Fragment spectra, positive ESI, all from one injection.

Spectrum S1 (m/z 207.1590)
73.0647 ... 1.000 = C4H9O+ / 59.0493 ... 0.332 = C3H7O+ / 91.0669 ... 0.136 / 57.0338 ... 0.057 = C3H5O+ / 113.0344 ... 0.047
ID: Likely formula C10H22O4 ([M+H]+, ion C10H23O4+). Class: Organooxygen compounds. (p = 0.94). It comes off at 4.6 min.
Possible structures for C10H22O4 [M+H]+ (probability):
- 29% COCC(C)OCC(C)OCC(C)O
- 7% 2-[2-(2-methoxypropoxy)propoxy]propan-1-ol, COC(C)COC(C)COC(C)CO
- 5% 1-[2-(2-methoxypropoxy)propoxy]propan-2-ol, COC(C)COC(C)COCC(C)O
- 59% something else

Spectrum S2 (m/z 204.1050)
100.1120 ... 1.000 = C6H14N+ / 187.0786 ... 0.993 = C9H15O2S+ (NH3 lost) / 204.1050 ... 0.758 = C9H18NO2S+ precursor / 81.0698 ... 0.620 = C6H9+ / 58.9952 ... 0.524 = C2H3S+ / 158.0997 ... 0.353 = C8H16NS+ (CH2O2 lost) / 86.9898 ... 0.311 = C3H3OS+ / 55.0544 ... 0.259 = C4H7+ / 105.0005 ... 0.184 = C3H5O2S+ (C6H13N lost) / 115.0576 ... 0.178 = C6H11S+ (C3H7NO2 lost) / 76.0215 ... 0.173 = C2H6NS+ / 83.0854 ... 0.130 = C6H11+ / 73.0106 ... 0.126 = C3H5S+ / 79.0541 ... 0.111 = C6H7+ / 141.0731 ... 0.091 = C8H13S+ (CH5NO2 lost) / 61.0107 ... 0.078 = C2H5S+ / 91.0654 ... 0.064 / 116.0528 ... 0.060 = C5H10NS+ (C4H8O2 lost) / 57.0700 ... 0.058 = C4H9+ / 88.0392 ... 0.055 = C3H6NO2+ / 55.0180 ... 0.053 = C3H3O+ / 74.0057 ... 0.045 = C2H4NS+ / 85.0107 ... 0.040 = C4H5S+
ID: Composition C9H18NO2S+; not identified further. Class: Carboxylic acids and derivatives. (p = 1.00). It comes off at 4.4 min.

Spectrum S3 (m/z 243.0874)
243.0873 ... 1.000 = C12H11N4O2+ precursor / 172.0867 ... 0.301 = C10H10N3+ (C2HNO2 lost) / 216.0765 ... 0.242 = C11H10N3O2+ (HCN lost) / 198.0661 ... 0.134 = C11H8N3O+ (CH3NO lost) / 91.0665 ... 0.087 / 145.0760 ... 0.060 = C9H9N2+ (C3H2N2O2 lost) / 170.0712 ... 0.057 = C10H8N3+ (C2H3NO2 lost) / 200.0819 ... 0.024 = C11H10N3O+ (HNCO lost) / 157.0636 ... 0.022 / 167.1061 ... 0.021 / 83.0492 ... 0.016 / 130.0650 ... 0.015 = C9H8N+ / 128.0707 ... 0.014
ID: C12H10N4O2, seen as [M+H]+. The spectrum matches lumichrome, Cc1cc2nc3c(O)nc(O)nc3nc2cc1C (MSI level 2). Isomers are not excluded. Belongs to Pteridines and derivatives. It comes off at 4.5 min.

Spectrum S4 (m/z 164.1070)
164.1069 ... 1.000 = C10H14NO+ precursor / 146.0963 ... 0.215 = C10H12N+ (H2O lost) / 132.0807 ... 0.189 = C9H10N+ (CH4O lost) / 121.0886 ... 0.143 = C8H11N+• / 123.0802 ... 0.076 = C8H11O+ (C2H3N lost) / 105.0698 ... 0.070 = C8H9+ (C2H5NO lost) / 147.1043 ... 0.050 = C10H13N+• / 107.0855 ... 0.042 = C8H11+ (C2H3NO lost) / 58.0290 ... 0.037 = C2H4NO+ / 120.0807 ... 0.034 = C8H10N+ (C2H4O lost) / 91.0656 ... 0.034 / 56.0497 ... 0.034 = C3H6N+ / 95.0853 ... 0.034 = C7H11+ (C3H3NO lost) / 104.0527 ... 0.031 / 106.0652 ... 0.026 = C7H8N+ (C3H6O lost) / 79.0539 ... 0.024 = C6H7+ (C4H7NO lost) / 91.0540 ... 0.024 = C7H7+ (C3H7NO lost) / 119.0853 ... 0.020 = C9H11+ (CH3NO lost) / 61.0107 ... 0.019 / 108.0569 ... 0.016 / 67.0543 ... 0.012 = C5H7+ (C5H7NO lost) / 147.0473 ... 0.011 / 103.0542 ... 0.009 = C8H7+ (C2H7NO lost) / 149.0835 ... 0.009
ID: Composition C10H14NO+; not identified further. (p = 1.00). It comes off at 4.8 min.

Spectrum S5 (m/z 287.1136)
175.0864 ... 1.000 = C10H11N2O+ / 230.0920 ... 0.450 = C12H12N3O2+ (C2H3NO lost) / 157.0759 ... 0.330 = C10H9N2+ / 273.0975 ... 0.230 = C13H13N4O3+ (CH2 lost) / 255.0867 ... 0.102 = C13H11N4O2+ (CH4O lost) / 257.1035 ... 0.068 = C13H13N4O2+ (CH2O lost) / 186.1025 ... 0.060 = C11H12N3+ / 184.0863 ... 0.047 = C11H10N3+
ID: Likely formula C14H14N4O3 ([M+H]+, ion C14H15N4O3+). Class: Pteridines and derivatives. (p = 0.96). It comes off at 4.5 min.
Possible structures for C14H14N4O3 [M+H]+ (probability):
- 32% 10-(methoxymethyl)-7,8-dimethylbenzo[g]pteridine-2,4-dione, COCn1c2nc(=O)[nH]c(=O)c-2nc2cc(C)c(C)cc21
- 8% 10-(2-hydroxyethyl)-7,8-dimethylbenzo[g]pteridine-2,4-dione, Cc1cc2nc3c(=O)[nH]c(=O)nc-3n(CCO)c2cc1C
- 4% COCn1c(=O)nc(O)c2nc3cc(C)c(C)cc3nc21 (in silico)
- 3% Cc1cc2c(cc1C)[n+]([O-])c1c(=O)n(C)c(=O)nc-1n2C
- 53% something else

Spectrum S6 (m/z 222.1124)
222.1121 ... 1.000 = C12H16NO3+ precursor / 119.0492 ... 0.486 = C8H7O+ / 58.0653 ... 0.444 = C3H8N+ / 178.1226 ... 0.398 = C11H16NO+ (CO2 lost) / 91.0542 ... 0.345 = C7H7+ / 135.0439 ... 0.254 = C8H7O2+ (C4H9NO lost) / 118.0411 ... 0.165 = C8H6O+• / 59.0731 ... 0.109 / 91.0649 ... 0.102 / 107.0496 ... 0.086 = C7H7O+ / 163.0382 ... 0.081 = C9H7O3+ (C3H9N lost) / 129.9797 ... 0.069 / 182.9836 ... 0.069 / 200.1000 ... 0.064 / 150.8698 ... 0.060 / 124.0025 ... 0.056 / 56.0145 ... 0.055
ID: Composition C12H16NO3+; not identified further. (p = 1.00). It comes off at 4.7 min.

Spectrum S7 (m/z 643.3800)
70.0651 ... 1.000 = C4H8N+ / 169.1335 ... 0.236 = C9H17N2O+ / 217.1330 ... 0.184 = C13H17N2O+ / 328.2229 ... 0.171 = C16H30N3O4+ / 643.3784 ... 0.103 = C33H51N6O7+ precursor / 316.1646 ... 0.097 = C17H22N3O3+ / 72.0807 ... 0.093 = C4H10N+ / 245.1280 ... 0.090 = C14H17N2O2+ / 197.1281 ... 0.076 = C10H17N2O2+ / 141.1019 ... 0.062 = C7H13N2O+ / 120.0807 ... 0.046 = C8H10N+
ID: Likely formula C33H50N6O7 ([M+H]+, ion C33H51N6O7+). Class: Polypeptides. (p = 1.00). It comes off at 4.6 min.

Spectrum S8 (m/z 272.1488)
151.1116 ... 1.000 = C10H15O+ / 179.1065 ... 0.723 = C11H15O2+ (C2H7NO3 lost) / 81.0698 ... 0.291 = C6H9+ / 107.0854 ... 0.229 = C8H11+ / 254.1389 ... 0.221 = C13H20NO4+ (H2O lost) / 133.1013 ... 0.189 = C10H13+ / 127.0750 ... 0.157 = C7H11O2+ / 123.1167 ... 0.141 = C9H15+ / 109.0646 ... 0.127 = C7H9O+ / 93.0698 ... 0.108 = C7H9+ / 109.1011 ... 0.095 = C8H13+ / 95.0854 ... 0.072 = C7H11+ / 105.0697 ... 0.061 = C8H9+ / 67.0542 ... 0.060 = C5H7+ / 76.0394 ... 0.060 = C2H6NO2+ / 272.1490 ... 0.056 = C13H22NO5+ precursor / 110.0600 ... 0.055 = C6H8NO+ / 79.0542 ... 0.054 = C6H7+ / 123.0804 ... 0.052 = C8H11O+
ID: Composition C13H22NO5+; not identified further. Class: Carboxylic acids and derivatives. (p = 1.00). It comes off at 4.6 min.

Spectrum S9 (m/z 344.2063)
85.0283 ... 1.000 = C4H5O2+ / 135.0804 ... 0.878 = C9H11O+ / 165.0758 ... 0.602 = C6H13O5+ / 137.1323 ... 0.497 = C10H17+ / 107.0855 ... 0.432 = C8H11+ / 69.0334 ... 0.390 = C4H5O+ / 129.0544 ... 0.335 = C6H9O3+ / 81.0698 ... 0.280 = C6H9+ / 147.0649 ... 0.255 = C6H11O4+ / 95.0855 ... 0.240 = C7H11+ / 86.0962 ... 0.198 = C5H12N+ / 111.0439 ... 0.174 = C6H7O2+ / 83.0488 ... 0.158 = C5H7O+ / 60.0810 ... 0.158 = C3H10N+ / 123.1167 ... 0.152 = C9H15+ / 91.0645 ... 0.141 / 299.1486 ... 0.131 = C15H23O6+ (C2H7N lost) / 57.0336 ... 0.126 = C3H5O+ / 119.0853 ... 0.114 = C9H11+ / 91.0542 ... 0.096 = C7H7+ / 72.0807 ... 0.095 = C4H10N+ / 69.0696 ... 0.091 = C5H9+ / 99.0439 ... 0.087 = C5H7O2+ / 59.0496 ... 0.085 = C3H7O+ / 285.1652 ... 0.084 / 224.1590 ... 0.081 / 67.0542 ... 0.079 = C5H7+ / 165.1273 ... 0.077 = C11H17O+
ID: Fragments are those of a acylcarnitine. Mass fits CAR 10:2;O2, C17H29NO6, as [M+H]+. It comes off at 4.5 min.

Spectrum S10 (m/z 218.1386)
76.0392 ... 1.000 = C2H6NO2+ / 55.0545 ... 0.646 = C4H7+ / 97.1011 ... 0.463 = C7H13+ / 125.0960 ... 0.307 = C8H13O+ (C2H7NO3 lost) / 200.1279 ... 0.205 = C10H18NO3+ (H2O lost) / 83.0854 ... 0.114 = C6H11+ / 81.0698 ... 0.085 = C6H9+ / 69.0698 ... 0.071 = C5H9+ / 79.0542 ... 0.070 = C6H7+ / 67.0543 ... 0.068 = C5H7+ / 107.0853 ... 0.049 = C8H11+
ID: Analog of 3-hydroxynonanoyl glycine (CCCCCCC(O)CC(=O)NCC(=O)O); mass difference -14.0157, -CH2. That gives C10H19NO4 ([M+H]+). Probably one CH2 fewer (demethylated form or lower homolog); the site is not known. It comes off at 4.5 min.

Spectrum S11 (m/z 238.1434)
134.0964 ... 1.000 = C9H12N+ / 121.1010 ... 0.676 = C9H13+ / 107.0854 ... 0.575 = C8H11+ / 135.1165 ... 0.348 = C10H15+ / 93.0698 ... 0.337 = C7H9+ / 119.0854 ... 0.282 = C9H11+ / 156.0652 ... 0.273 = C7H10NO3+ (C6H10 lost) / 163.1118 ... 0.206 = C11H15O+ (C2H5NO2 lost) / 145.0884 ... 0.204 = C10H11N+• / 88.0391 ... 0.183 = C3H6NO2+ / 58.9952 ... 0.173 / 104.0702 ... 0.163 = C4H10NO2+ / 192.0837 ... 0.149 / 86.9898 ... 0.123 / 76.0391 ... 0.116 = C2H6NO2+ / 86.0058 ... 0.116 / 146.0963 ... 0.113 = C10H12N+ (C3H8O3 lost) / 91.0643 ... 0.112 / 56.0497 ... 0.106 = C3H6N+ / 238.1436 ... 0.097 = C13H20NO3+ precursor / 158.0956 ... 0.083 = C11H12N+ (C2H8O3 lost) / 171.8426 ... 0.081 / 105.0698 ... 0.073 = C8H9+ / 144.8882 ... 0.063 / 91.0693 ... 0.057 / 76.0218 ... 0.057
ID: Composition C13H20NO3+; not identified further. (p = 0.97). It comes off at 4.8 min.

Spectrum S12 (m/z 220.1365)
203.1098 ... 1.000 = C10H19O2S+ (NH3 lost) / 125.0959 ... 0.839 = C8H13O+ (C2H9NOS lost) / 97.1011 ... 0.755 = C7H13+ / 55.0544 ... 0.562 = C4H7+ / 83.0854 ... 0.365 = C6H11+ / 61.0108 ... 0.289 = C2H5S+ / 143.1066 ... 0.243 = C8H15O2+ (C2H7NS lost) / 81.0698 ... 0.102 = C6H9+ / 67.0543 ... 0.095 = C5H7+ / 107.0854 ... 0.078 = C8H11+ / 79.0541 ... 0.077 = C6H7+ / 91.0639 ... 0.073 / 115.0575 ... 0.072 = C6H11S+ / 69.0336 ... 0.070 = C4H5O+ / 69.0700 ... 0.056 = C5H9+ / 57.0700 ... 0.045 = C4H9+ / 59.9903 ... 0.044 = CH2NS+
ID: Composition C10H22NO2S+; not identified further. Class: Lactones. (p = 0.96). It comes off at 4.5 min.

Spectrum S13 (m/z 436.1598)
123.0439 ... 1.000 = C7H7O2+ / 243.1011 ... 0.960 = C15H15O3+ / 133.0647 ... 0.811 = C9H9O+ / 107.0490 ... 0.809 = C7H7O+ / 91.0655 ... 0.367 / 85.0283 ... 0.220 = C4H5O2+ / 308.1038 ... 0.210 = C19H16O4+• / 147.0437 ... 0.198 = C9H7O2+ / 141.0180 ... 0.183 = C6H5O4+ / 383.1111 ... 0.165 = C21H19O7+ (2 H2O + NH3 lost) / 105.0701 ... 0.129 = C8H9+ / 113.0235 ... 0.114 = C5H5O3+ / 159.0293 ... 0.085 = C6H7O5+ / 267.1031 ... 0.069 / 188.0477 ... 0.064 / 131.0341 ... 0.062 = C5H7O4+ / 95.0129 ... 0.054 = C5H3O2+ / 255.1007 ... 0.054 = C16H15O3+ / 97.0281 ... 0.052 = C5H5O2+ / 73.0284 ... 0.052 = C3H5O2+ / 165.0549 ... 0.047 = C9H9O3+ / 339.1238 ... 0.044 / 201.0560 ... 0.041
ID: Likely formula C21H22O9 ([M+NH4]+, ion C21H26NO9+). Class: Isoflavonoids. (p = 0.98). It comes off at 4.4 min.
Possible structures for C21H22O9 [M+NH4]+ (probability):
- 27% Equol 7-O-glucuronide, O=C(O)C1OC(Oc2ccc3c(c2)OCC(c2ccc(O)cc2)C3)C(O)C(O)C1O
- 9% Equol 4'-O-glucuronide, O=C(O)C1OC(Oc2ccc(C3COc4cc(O)ccc4C3)cc2)C(O)C(O)C1O
- 64% something else

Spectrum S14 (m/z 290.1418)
290.1416 ... 1.000 = C13H24NO4S+ precursor / 273.1153 ... 0.263 = C13H21O4S+ (NH3 lost) / 93.0699 ... 0.203 = C7H9+ / 212.1104 ... 0.194 = C11H18NOS+ (C2H6O3 lost) / 154.1225 ... 0.169 = C9H16NO+ / 86.0058 ... 0.159 = C3H4NS+ / 97.0104 ... 0.148 = C5H5S+ / 67.0542 ... 0.122 = C5H7+ / 56.0497 ... 0.117 = C3H6N+ / 132.0114 ... 0.115 = C4H6NO2S+ / 151.0578 ... 0.114 = C9H11S+ / 109.1011 ... 0.112 = C8H13+ / 91.0543 ... 0.103 = C7H7+ / 58.9952 ... 0.103 = C2H3S+ / 135.0806 ... 0.102 = C9H11O+ / 86.9899 ... 0.097 = C3H3OS+ / 76.0215 ... 0.095 = C2H6NS+ / 95.0855 ... 0.093 = C7H11+ / 258.1151 ... 0.092 = C12H20NO3S+ (CH4O lost) / 69.0700 ... 0.091 = C5H9+ / 107.0854 ... 0.091 = C8H11+ / 244.1360 ... 0.086 = C12H22NO2S+ (CH2O2 lost) / 186.1487 ... 0.077 = C10H20NO2+ / 81.0698 ... 0.069 = C6H9+ / 230.1198 ... 0.066 = C11H20NO2S+ (C2H4O2 lost) / 119.0854 ... 0.046 = C9H11+ / 83.0856 ... 0.045 = C6H11+ / 79.0544 ... 0.043 = C6H7+
ID: Likely formula C13H23NO4S ([M+H]+, ion C13H24NO4S+). Class: Carboxylic acids and derivatives. (p = 0.99). It comes off at 4.8 min.
Possible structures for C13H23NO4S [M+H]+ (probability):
- 19% COC(=O)CCCCCCCC1NC(C(=O)O)CS1 (in silico)
- 81% something else

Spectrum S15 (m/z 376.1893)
86.0963 ... 1.000 = C5H12N+ / 203.1388 ... 0.176 = C9H19N2O3+ / 104.0527 ... 0.135 = C4H10NS+ / 61.0107 ... 0.073 = C2H5S+ / 146.0634 ... 0.069 = C6H12NOS+ / 56.0496 ... 0.066 = C3H6N+
ID: Likely formula C16H29N3O5S ([M+H]+, ion C16H30N3O5S+). Class: Carboxylic acids and derivatives. (p = 0.99). It comes off at 4.7 min.
Possible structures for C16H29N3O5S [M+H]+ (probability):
- 10% CSCCC(NC(C)=O)C(=O)NC(CC(C)C)C(=O)NC(C)C(=O)O (in silico)
- 4% COC(=O)CNC(=O)C(CC(C)C)NC(=O)C(CCSC)NC(C)=O (in silico)
- 86% something else

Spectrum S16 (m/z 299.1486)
69.0335 ... 1.000 = C4H5O+ / 107.0855 ... 0.904 = C8H11+ / 135.0804 ... 0.894 = C9H11O+ / 129.0545 ... 0.422 = C6H9O3+ / 83.0491 ... 0.355 = C5H7O+ / 85.0283 ... 0.282 = C4H5O2+ / 111.0440 ... 0.197 = C6H7O2+ / 147.0651 ... 0.194 = C6H11O4+ / 165.0756 ... 0.177 = C6H13O5+ / 57.0338 ... 0.134 = C3H5O+ / 103.0386 ... 0.107 = C4H7O3+ / 87.0440 ... 0.105 = C4H7O2+ / 55.0544 ... 0.103 = C4H7+ / 119.0855 ... 0.081 = C9H11+ / 91.0541 ... 0.072 = C7H7+ / 109.0649 ... 0.070 = C7H9O+ / 61.0286 ... 0.069 = C2H5O2+ / 71.0491 ... 0.068 = C4H7O+ / 105.0698 ... 0.063 = C8H9+ / 81.0334 ... 0.061 = C5H5O+ / 99.0437 ... 0.058 = C5H7O2+ / 55.0181 ... 0.058 = C3H3O+ / 73.0283 ... 0.046 = C3H5O2+
ID: Likely formula C15H22O6 ([M+H]+, ion C15H23O6+). (p = 0.98). It comes off at 4.5 min.
Possible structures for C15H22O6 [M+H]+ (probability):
- 14% Cc1ccc(C2OCC(O)C(C(O)C(O)CO)O2)cc1C
- 11% Cc1ccc(C2OC(CO)C(O)C(C(O)CO)O2)cc1C
- 5% Cc1ccc(C2OCC(O)C(C(O)C(O)CO)O2)c(C)c1
- 70% something else

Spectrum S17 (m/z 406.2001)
86.0963 ... 1.000 = C5H12N+ / 104.0527 ... 0.123 = C4H10NS+ / 120.0655 ... 0.113 = C4H10NO3+ / 233.1487 ... 0.102 = C10H21N2O4+ / 56.0497 ... 0.076 = C3H6N+ / 146.0633 ... 0.066 = C6H12NOS+ / 91.0654 ... 0.063 / 61.0107 ... 0.053 = C2H5S+ / 98.0599 ... 0.047 = C5H8NO+ / 60.0446 ... 0.044 = C2H6NO+
ID: Likely formula C17H31N3O6S ([M+H]+, ion C17H32N3O6S+). Class: Carboxylic acids and derivatives. (p = 1.00). It comes off at 4.6 min.
Possible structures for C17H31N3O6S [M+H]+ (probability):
- 17% COC(=O)C(CO)NC(=O)C(CC(C)C)NC(=O)C(CCSC)NC(C)=O (in silico)
- 83% something else

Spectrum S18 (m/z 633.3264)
86.0963 ... 1.000 = C5H12N+ / 356.1634 ... 0.414 = C16H26N3O4S+ / 455.2329 ... 0.295 / 72.0808 ... 0.272 = C4H10N+ / 104.0528 ... 0.253 = C4H10NS+ / 146.0632 ... 0.224 = C6H12NOS+ / 174.0580 ... 0.170 = C7H12NO2S+ / 287.1417 ... 0.131 / 91.0636 ... 0.118 / 56.0498 ... 0.117 = C3H6N+ / 374.1735 ... 0.106 = C16H28N3O5S+ / 183.1126 ... 0.096 = C9H15N2O2+ / 159.1127 ... 0.073 = C7H15N2O2+ / 61.0108 ... 0.071 = C2H5S+ / 98.0600 ... 0.063 = C5H8NO+ / 282.1812 ... 0.041 = C14H24N3O3+
ID: Likely formula C27H48N6O9S ([M+H]+, ion C27H49N6O9S+). Class: Carboxylic acids and derivatives. (p = 0.95). It comes off at 4.7 min.
Possible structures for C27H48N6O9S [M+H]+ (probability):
- 11% CSCCC(NC(C)=O)C(=O)NC(CC(C)C)C(=O)NC(CO)C(=O)NC(C(=O)NC(C)C(=O)NC(C)C(=O)O)C(C)C (in silico)
- 89% something else

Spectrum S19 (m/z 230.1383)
99.0803 ... 1.000 = C6H11O+ / 81.0698 ... 0.458 = C6H9+ / 109.1011 ... 0.351 = C8H13+ / 230.1383 ... 0.183 = C11H20NO4+ precursor / 67.0542 ... 0.098 = C5H7+ / 212.1282 ... 0.096 = C11H18NO3+ (H2O lost) / 76.0392 ... 0.061 = C2H6NO2+ / 166.1227 ... 0.043 = C10H16NO+ (CH2O2 + H2O lost) / 173.1169 ... 0.040 = C9H17O3+ (C2H3NO lost)
ID: Composition C11H20NO4+; not identified further. Class: Carboxylic acids and derivatives. (p = 1.00). It comes off at 4.4 min.

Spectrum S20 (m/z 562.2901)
86.0963 ... 1.000 = C5H12N+ / 356.1628 ... 0.456 = C16H26N3O4S+ / 72.0807 ... 0.376 = C4H10N+ / 104.0528 ... 0.242 = C4H10NS+ / 146.0633 ... 0.212 = C6H12NOS+ / 159.1126 ... 0.148 = C7H15N2O2+ / 455.2324 ... 0.148 = C21H35N4O5S+ / 287.1411 ... 0.146 / 174.0578 ... 0.111 = C7H12NO2S+ / 56.0497 ... 0.099 = C3H6N+ / 183.1118 ... 0.085 = C9H15N2O2+ / 374.1734 ... 0.083 = C16H28N3O5S+ / 61.0108 ... 0.083 = C2H5S+ / 91.0635 ... 0.077 / 98.0600 ... 0.060 = C5H8NO+ / 187.1074 ... 0.048 = C8H15N2O3+
ID: Likely formula C24H43N5O8S ([M+H]+, ion C24H44N5O8S+). Class: Carboxylic acids and derivatives. (p = 1.00). It comes off at 4.7 min.
Possible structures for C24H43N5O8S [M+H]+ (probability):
- 16% CSCCC(NC(C)=O)C(=O)NC(CC(C)C)C(=O)NC(CO)C(=O)NC(C(=O)NC(C)C(=O)O)C(C)C (in silico)
- 84% something else

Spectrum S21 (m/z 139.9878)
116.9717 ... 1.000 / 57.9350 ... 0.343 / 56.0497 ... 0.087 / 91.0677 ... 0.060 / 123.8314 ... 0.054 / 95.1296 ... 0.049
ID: Not annotated. It comes off at 4.5 min.

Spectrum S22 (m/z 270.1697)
76.0392 ... 1.000 = C2H6NO2+ / 93.0699 ... 0.636 = C7H9+ / 135.1167 ... 0.535 = C10H15+ / 177.1272 ... 0.432 = C12H17O+ (C2H7NO3 lost) / 107.0854 ... 0.400 = C8H11+ / 149.1324 ... 0.371 = C11H17+ / 79.0542 ... 0.357 = C6H7+ / 270.1700 ... 0.305 = C14H24NO4+ precursor / 252.1588 ... 0.296 = C14H22NO3+ (H2O lost) / 153.1273 ... 0.280 = C10H17O+ / 133.1013 ... 0.236 = C10H13+ / 81.0698 ... 0.204 = C6H9+ / 91.0655 ... 0.193 / 83.0490 ... 0.166 = C5H7O+ / 91.0541 ... 0.165 = C7H7+ / 67.0543 ... 0.133 = C5H7+ / 97.0648 ... 0.128 = C6H9O+ / 95.0853 ... 0.114 = C7H11+ / 195.1381 ... 0.110 = C12H19O2+ (C2H5NO2 lost) / 151.1114 ... 0.109 = C10H15O+ / 105.0698 ... 0.099 = C8H9+ / 206.1544 ... 0.089 = C13H20NO+ (CH2O2 + H2O lost) / 69.0699 ... 0.085 = C5H9+ / 118.0498 ... 0.076 = C4H8NO3+ / 57.0701 ... 0.075 = C4H9+ / 55.0545 ... 0.069 = C4H7+ / 131.0857 ... 0.068 = C10H11+ / 159.1165 ... 0.050 = C12H15+
ID: Likely formula C14H23NO4 ([M+H]+, ion C14H24NO4+). Class: Carboxylic acids and derivatives. (p = 0.71). It comes off at 4.7 min.
Possible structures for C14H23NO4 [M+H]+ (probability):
- 12% CCCCCC1C(=O)CCC1CC(=O)NCC(=O)O (in silico)
- 88% something else

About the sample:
Source: Mus musculus
MS platform: Q Exactive
Study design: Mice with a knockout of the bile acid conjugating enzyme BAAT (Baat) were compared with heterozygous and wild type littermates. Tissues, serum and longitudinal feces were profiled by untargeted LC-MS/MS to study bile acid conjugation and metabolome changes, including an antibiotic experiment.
Genotype: Baat knockout
Extract: 70% methanol
Material: kidney
Title: BAAT knockout mouse metabolome
